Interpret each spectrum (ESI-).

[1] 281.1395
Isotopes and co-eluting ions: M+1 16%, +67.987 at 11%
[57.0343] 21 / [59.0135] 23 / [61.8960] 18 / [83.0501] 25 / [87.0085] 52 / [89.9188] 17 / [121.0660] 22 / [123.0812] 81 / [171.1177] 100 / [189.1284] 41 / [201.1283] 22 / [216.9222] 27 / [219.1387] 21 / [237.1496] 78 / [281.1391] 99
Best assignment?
Fragments: 237.1496 C14H21O3-, 189.1284 C13H17O-, 171.1177 C13H15-, 123.0812 C8H11O-, 87.0085 C3H3O3-, 83.0501 C5H7O-. C15H21O5-; most likely C15H22O5 as [M-H]-. No structure assigned. Class: Prenol lipids. Confidence 0.96. RT 7.2 min. CE 35.
Possible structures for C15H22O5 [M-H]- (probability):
  CC(C=CC1(O)C2(C)COC1(C)CC(O)C2)=CC(=O)O: 43%
  CC(C=CC1CC2(CO2)CC(CC(=O)O)O1)=CCCO: 9%
  something else: 48%

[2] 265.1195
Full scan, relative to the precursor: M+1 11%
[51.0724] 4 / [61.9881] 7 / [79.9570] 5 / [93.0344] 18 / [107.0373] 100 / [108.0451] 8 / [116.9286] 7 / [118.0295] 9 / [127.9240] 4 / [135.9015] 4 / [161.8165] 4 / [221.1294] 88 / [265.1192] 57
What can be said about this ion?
Assigned ions: 221.1294 C12H17N2O2-, 118.0295 C7H4NO-, 108.0451 C6H6NO-, 93.0344 C6H5O-. C13H17N2O4-; most likely C13H18N2O4 as [M-H]-. No structure assigned. Confidence 0.94. RT 7.3 min. CE 35.
Possible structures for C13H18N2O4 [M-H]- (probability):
  CC(C)CC(N)C(=O)Nc1ccc(O)c(C(=O)O)c1: 14%
  CCC(C)C(N)C(=O)Nc1ccc(O)c(C(=O)O)c1: 14%
  something else: 72%

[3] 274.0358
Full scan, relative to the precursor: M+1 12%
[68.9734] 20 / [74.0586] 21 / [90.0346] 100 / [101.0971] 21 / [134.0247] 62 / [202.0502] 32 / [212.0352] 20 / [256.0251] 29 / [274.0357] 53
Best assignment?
Fragment formulas: 134.0247 C7H4NO2-, 90.0346 C6H4N-. Ion formula C13H8NO6-; adduct and structure open. Class: Benzene and substituted derivatives. Confidence 0.99. RT 7.4 min. CE 35.

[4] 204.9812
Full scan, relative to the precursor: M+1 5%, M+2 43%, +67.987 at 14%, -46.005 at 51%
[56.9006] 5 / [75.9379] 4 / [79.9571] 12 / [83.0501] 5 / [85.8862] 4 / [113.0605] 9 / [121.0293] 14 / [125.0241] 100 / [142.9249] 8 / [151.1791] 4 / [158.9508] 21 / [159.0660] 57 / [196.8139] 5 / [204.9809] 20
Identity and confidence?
Ion formula C6H5O6S-; adduct and structure open. Class: Organic sulfuric acids and derivatives. Confidence 1.00. RT 7.4 min. CE 35.

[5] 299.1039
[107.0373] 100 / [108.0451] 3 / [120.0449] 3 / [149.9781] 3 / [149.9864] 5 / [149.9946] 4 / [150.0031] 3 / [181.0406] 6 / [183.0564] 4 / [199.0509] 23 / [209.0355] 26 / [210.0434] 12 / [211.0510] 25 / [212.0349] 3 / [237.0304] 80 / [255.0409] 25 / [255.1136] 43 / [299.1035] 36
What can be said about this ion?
Fragment formulas: 255.1136 C15H15N2O2-, 255.0409 C13H7N2O4-, 211.0510 C12H7N2O2-. C16H15N2O4-; most likely C16H16N2O4 as [M-H]-. No structure assigned. Confidence 0.95. RT 7.5 min. CE 35.
Possible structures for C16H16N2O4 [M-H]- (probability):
  NPPB, O=C(O)c1cc([N+](=O)[O-])ccc1NCCCc1ccccc1: 22%
  something else: 78%

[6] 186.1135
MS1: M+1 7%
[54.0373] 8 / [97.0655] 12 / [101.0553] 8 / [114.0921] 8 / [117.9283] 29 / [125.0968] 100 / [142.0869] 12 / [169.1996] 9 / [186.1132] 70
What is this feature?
Main product ions: 142.0869 C7H12NO2-, 125.0968 C8H13O-, 114.0921 C6H12NO-, 97.0655 C6H9O-. Ion formula C9H16NO3-; adduct and structure open. Confidence 0.92. RT 7.5 min. CE 35.

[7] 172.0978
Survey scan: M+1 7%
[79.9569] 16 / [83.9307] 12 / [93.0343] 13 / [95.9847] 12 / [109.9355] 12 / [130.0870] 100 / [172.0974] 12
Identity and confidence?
Fragments: 130.0870 C6H12NO2-, 93.0343 C6H5O-. C8H14NO3-; most likely C8H15NO3 as [M-H]-. No structure assigned. Class: Carboxylic acids and derivatives. Confidence 0.97. RT 7.5 min. CE 35.
Possible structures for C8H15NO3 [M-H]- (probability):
  N-acetyl-l-leucine, CC(=O)NC(CC(C)C)C(=O)O: 32%
  N-Acetyl-allo-isoleucine, CCC(C)C(NC(C)=O)C(=O)O: 10%
  N-acetyl-d-norleucine, CCCCC(NC(C)=O)C(=O)O: 7%
  something else: 51%

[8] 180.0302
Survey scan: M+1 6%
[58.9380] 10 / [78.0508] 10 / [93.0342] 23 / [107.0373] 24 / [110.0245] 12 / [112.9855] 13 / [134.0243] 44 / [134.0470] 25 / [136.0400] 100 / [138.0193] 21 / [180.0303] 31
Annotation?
Fragment formulas: 136.0400 C7H6NO2-, 134.0243 C7H4NO2-, 93.0342 C6H5O-. Ion formula C8H6NO4-; adduct and structure open. Confidence 1.00. RT 7.5 min. CE 35.

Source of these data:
Species: Homo sapiens
Acquired on: Thermo Fusion Tribrid Orbitrap
Treatment: before FMT-AID
Material: colon biopsy
Clinical group: ulcerative colitis
Run details: sample source: Biopsy; factor: Pre-FMT
Data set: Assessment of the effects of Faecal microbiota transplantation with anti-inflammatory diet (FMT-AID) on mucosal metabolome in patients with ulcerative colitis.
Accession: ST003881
